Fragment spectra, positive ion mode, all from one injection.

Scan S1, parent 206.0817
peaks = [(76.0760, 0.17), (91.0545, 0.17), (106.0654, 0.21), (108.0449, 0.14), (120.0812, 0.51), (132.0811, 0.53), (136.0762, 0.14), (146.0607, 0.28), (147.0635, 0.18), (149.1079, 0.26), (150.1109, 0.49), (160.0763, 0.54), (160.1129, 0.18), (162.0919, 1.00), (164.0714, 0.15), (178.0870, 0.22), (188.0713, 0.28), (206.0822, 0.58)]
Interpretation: Ion formula C11H12NO3+; adduct and structure open. Confidence 0.99. Energy setting: 50.
Annotated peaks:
- m/z 91.0545 C7H7+ (loss of C4H5NO3)
- m/z 106.0654 C7H8N+ (loss of C4H4O3)
- m/z 108.0449 C6H6NO+ (loss of C5H6O2)
- m/z 120.0812 C8H10N+ (loss of C3H2O3)
- m/z 132.0811 C9H10N+ (loss of C2H2O3)
- m/z 136.0762 C8H10NO+ (loss of C3H2O2)
- m/z 146.0607 C9H8NO+ (loss of C2H4O2)
- m/z 160.0763 C10H10NO+ (loss of CH2O2)
- m/z 162.0919 C10H12NO+ (loss of CO2)
- m/z 164.0714 C9H10NO2+ (loss of C2H2O)
- m/z 178.0870 C10H12NO2+ (loss of CO)
- m/z 188.0713 C11H10NO2+ (loss of H2O)
- m/z 206.0822 precursor

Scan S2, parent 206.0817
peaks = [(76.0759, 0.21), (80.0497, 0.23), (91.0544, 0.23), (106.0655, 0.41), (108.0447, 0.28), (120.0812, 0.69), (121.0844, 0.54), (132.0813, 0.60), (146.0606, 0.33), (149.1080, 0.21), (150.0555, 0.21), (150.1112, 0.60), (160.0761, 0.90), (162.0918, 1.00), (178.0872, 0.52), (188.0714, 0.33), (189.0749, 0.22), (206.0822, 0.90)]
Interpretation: Tentative composition C11H12NO3+. Confidence 0.90. Energy setting: 50.
Annotated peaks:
- m/z 80.0497 C5H6N+ (loss of C6H6O3)
- m/z 91.0544 C7H7+ (loss of C4H5NO3)
- m/z 106.0655 C7H8N+ (loss of C4H4O3)
- m/z 108.0447 C6H6NO+ (loss of C5H6O2)
- m/z 120.0812 C8H10N+ (loss of C3H2O3)
- m/z 132.0813 C9H10N+ (loss of C2H2O3)
- m/z 146.0606 C9H8NO+ (loss of C2H4O2)
- m/z 150.0555 C8H8NO2+ (loss of C3H4O)
- m/z 160.0761 C10H10NO+ (loss of CH2O2)
- m/z 162.0918 C10H12NO+ (loss of CO2)
- m/z 178.0872 C10H12NO2+ (loss of CO)
- m/z 188.0714 C11H10NO2+ (loss of H2O)
- m/z 206.0822 precursor

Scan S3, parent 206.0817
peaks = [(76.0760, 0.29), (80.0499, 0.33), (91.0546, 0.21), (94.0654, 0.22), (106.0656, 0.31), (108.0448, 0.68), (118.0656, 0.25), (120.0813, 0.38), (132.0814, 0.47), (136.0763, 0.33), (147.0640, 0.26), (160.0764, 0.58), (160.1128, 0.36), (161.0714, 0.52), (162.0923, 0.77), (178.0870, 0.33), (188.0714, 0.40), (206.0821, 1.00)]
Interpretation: Ion formula C11H12NO3+; adduct and structure open. Confidence 1.00. Energy setting: 50.
Annotated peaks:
- m/z 80.0499 C5H6N+ (loss of C6H6O3)
- m/z 91.0546 C7H7+ (loss of C4H5NO3)
- m/z 94.0654 C6H8N+ (loss of C5H4O3)
- m/z 106.0656 C7H8N+ (loss of C4H4O3)
- m/z 108.0448 C6H6NO+ (loss of C5H6O2)
- m/z 118.0656 C8H8N+ (loss of C3H4O3)
- m/z 120.0813 C8H10N+ (loss of C3H2O3)
- m/z 132.0814 C9H10N+ (loss of C2H2O3)
- m/z 136.0763 C8H10NO+ (loss of C3H2O2)
- m/z 160.0764 C10H10NO+ (loss of CH2O2)
- m/z 162.0923 C10H12NO+ (loss of CO2)
- m/z 178.0870 C10H12NO2+ (loss of CO)
- m/z 188.0714 C11H10NO2+ (loss of H2O)
- m/z 206.0821 precursor

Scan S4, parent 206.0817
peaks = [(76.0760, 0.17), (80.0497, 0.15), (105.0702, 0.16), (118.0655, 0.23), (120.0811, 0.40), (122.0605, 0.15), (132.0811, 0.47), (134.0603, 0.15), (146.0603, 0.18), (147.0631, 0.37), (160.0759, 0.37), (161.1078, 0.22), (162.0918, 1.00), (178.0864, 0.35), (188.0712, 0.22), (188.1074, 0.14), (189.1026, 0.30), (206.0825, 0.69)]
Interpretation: Ion formula C11H12NO3+; adduct and structure open. Confidence 1.00. Energy setting: 50.
Annotated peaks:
- m/z 80.0497 C5H6N+ (loss of C6H6O3)
- m/z 105.0702 C8H9+ (loss of C3H3NO3)
- m/z 118.0655 C8H8N+ (loss of C3H4O3)
- m/z 120.0811 C8H10N+ (loss of C3H2O3)
- m/z 122.0605 C7H8NO+ (loss of C4H4O2)
- m/z 132.0811 C9H10N+ (loss of C2H2O3)
- m/z 134.0603 C8H8NO+ (loss of C3H4O2)
- m/z 146.0603 C9H8NO+ (loss of C2H4O2)
- m/z 160.0759 C10H10NO+ (loss of CH2O2)
- m/z 162.0918 C10H12NO+ (loss of CO2)
- m/z 178.0864 C10H12NO2+ (loss of CO)
- m/z 188.0712 C11H10NO2+ (loss of H2O)
- m/z 206.0825 precursor

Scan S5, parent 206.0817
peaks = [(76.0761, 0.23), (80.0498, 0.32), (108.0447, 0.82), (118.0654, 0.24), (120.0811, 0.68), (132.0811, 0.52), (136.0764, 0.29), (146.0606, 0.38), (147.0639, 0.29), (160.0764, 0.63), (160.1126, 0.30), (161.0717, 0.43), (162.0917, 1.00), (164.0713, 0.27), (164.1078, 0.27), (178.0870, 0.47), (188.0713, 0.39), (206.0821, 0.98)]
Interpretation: Ion formula C11H12NO3+; adduct and structure open. Confidence 1.00. Energy setting: 50.
Annotated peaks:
- m/z 80.0498 C5H6N+ (loss of C6H6O3)
- m/z 108.0447 C6H6NO+ (loss of C5H6O2)
- m/z 118.0654 C8H8N+ (loss of C3H4O3)
- m/z 120.0811 C8H10N+ (loss of C3H2O3)
- m/z 132.0811 C9H10N+ (loss of C2H2O3)
- m/z 136.0764 C8H10NO+ (loss of C3H2O2)
- m/z 146.0606 C9H8NO+ (loss of C2H4O2)
- m/z 160.0764 C10H10NO+ (loss of CH2O2)
- m/z 162.0917 C10H12NO+ (loss of CO2)
- m/z 164.0713 C9H10NO2+ (loss of C2H2O)
- m/z 178.0870 C10H12NO2+ (loss of CO)
- m/z 188.0713 C11H10NO2+ (loss of H2O)
- m/z 206.0821 precursor

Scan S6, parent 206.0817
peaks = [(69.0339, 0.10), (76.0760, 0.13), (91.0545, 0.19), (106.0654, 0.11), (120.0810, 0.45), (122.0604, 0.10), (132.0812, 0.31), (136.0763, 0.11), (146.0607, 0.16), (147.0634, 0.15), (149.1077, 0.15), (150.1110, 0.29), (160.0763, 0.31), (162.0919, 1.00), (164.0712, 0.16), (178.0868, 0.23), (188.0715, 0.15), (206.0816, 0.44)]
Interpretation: C11H12NO3+; most likely C11H11NO3 as [M+H]+. No structure assigned. Confidence 0.81. Energy setting: 50.
Annotated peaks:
- m/z 69.0339 C4H5O+ (loss of C7H7NO2)
- m/z 91.0545 C7H7+ (loss of C4H5NO3)
- m/z 106.0654 C7H8N+ (loss of C4H4O3)
- m/z 120.0810 C8H10N+ (loss of C3H2O3)
- m/z 122.0604 C7H8NO+ (loss of C4H4O2)
- m/z 132.0812 C9H10N+ (loss of C2H2O3)
- m/z 136.0763 C8H10NO+ (loss of C3H2O2)
- m/z 146.0607 C9H8NO+ (loss of C2H4O2)
- m/z 160.0763 C10H10NO+ (loss of CH2O2)
- m/z 162.0919 C10H12NO+ (loss of CO2)
- m/z 164.0712 C9H10NO2+ (loss of C2H2O)
- m/z 178.0868 C10H12NO2+ (loss of CO)
- m/z 188.0715 C11H10NO2+ (loss of H2O)
- m/z 206.0816 precursor

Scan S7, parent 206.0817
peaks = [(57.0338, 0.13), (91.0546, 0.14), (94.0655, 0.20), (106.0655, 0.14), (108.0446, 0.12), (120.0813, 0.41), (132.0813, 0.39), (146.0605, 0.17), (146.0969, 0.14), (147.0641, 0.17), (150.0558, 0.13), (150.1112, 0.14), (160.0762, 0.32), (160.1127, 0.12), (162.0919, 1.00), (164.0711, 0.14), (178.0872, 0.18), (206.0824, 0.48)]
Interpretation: C11H12NO3+; most likely C11H11NO3 as [M+H]+. No structure assigned. Confidence 0.80. Energy setting: 50.
Annotated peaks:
- m/z 57.0338 C3H5O+ (loss of C8H7NO2)
- m/z 91.0546 C7H7+ (loss of C4H5NO3)
- m/z 94.0655 C6H8N+ (loss of C5H4O3)
- m/z 106.0655 C7H8N+ (loss of C4H4O3)
- m/z 108.0446 C6H6NO+ (loss of C5H6O2)
- m/z 120.0813 C8H10N+ (loss of C3H2O3)
- m/z 132.0813 C9H10N+ (loss of C2H2O3)
- m/z 146.0605 C9H8NO+ (loss of C2H4O2)
- m/z 150.0558 C8H8NO2+ (loss of C3H4O)
- m/z 160.0762 C10H10NO+ (loss of CH2O2)
- m/z 162.0919 C10H12NO+ (loss of CO2)
- m/z 164.0711 C9H10NO2+ (loss of C2H2O)
- m/z 178.0872 C10H12NO2+ (loss of CO)
- m/z 206.0824 precursor

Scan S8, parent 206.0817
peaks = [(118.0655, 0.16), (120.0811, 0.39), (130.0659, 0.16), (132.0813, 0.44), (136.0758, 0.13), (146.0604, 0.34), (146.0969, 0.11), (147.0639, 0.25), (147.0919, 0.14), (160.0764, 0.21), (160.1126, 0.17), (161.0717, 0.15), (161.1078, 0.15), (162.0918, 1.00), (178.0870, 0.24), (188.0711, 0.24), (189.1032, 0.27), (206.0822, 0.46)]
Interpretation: Ion formula C11H12NO3+; adduct and structure open. Confidence 1.00. Energy setting: 50.
Annotated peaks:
- m/z 118.0655 C8H8N+ (loss of C3H4O3)
- m/z 120.0811 C8H10N+ (loss of C3H2O3)
- m/z 130.0659 C9H8N+ (loss of C2H4O3)
- m/z 132.0813 C9H10N+ (loss of C2H2O3)
- m/z 136.0758 C8H10NO+ (loss of C3H2O2)
- m/z 146.0604 C9H8NO+ (loss of C2H4O2)
- m/z 160.0764 C10H10NO+ (loss of CH2O2)
- m/z 162.0918 C10H12NO+ (loss of CO2)
- m/z 178.0870 C10H12NO2+ (loss of CO)
- m/z 188.0711 C11H10NO2+ (loss of H2O)
- m/z 206.0822 precursor

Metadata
Acquired on: Thermo Orbitrap Exploris 480
Preparation in this study: Lyophilized feces extracted with ice-cold 50% methanol, bead homogenized, filtered, C18 SPE in 96-well plate, reconstituted in 2% acetonitrile; reversed-phase CORTECS T3 UPLC, Exploris 480 positive PRM.
Sample: extract: 50% methanol, C18 solid phase extraction; clinical group: ME/CFS patient; material: feces; chromatography: Reversed phase; CORTECS UPLC T3 (50 x 2.1mm, 1.6um); condition: MECFS
Dataset: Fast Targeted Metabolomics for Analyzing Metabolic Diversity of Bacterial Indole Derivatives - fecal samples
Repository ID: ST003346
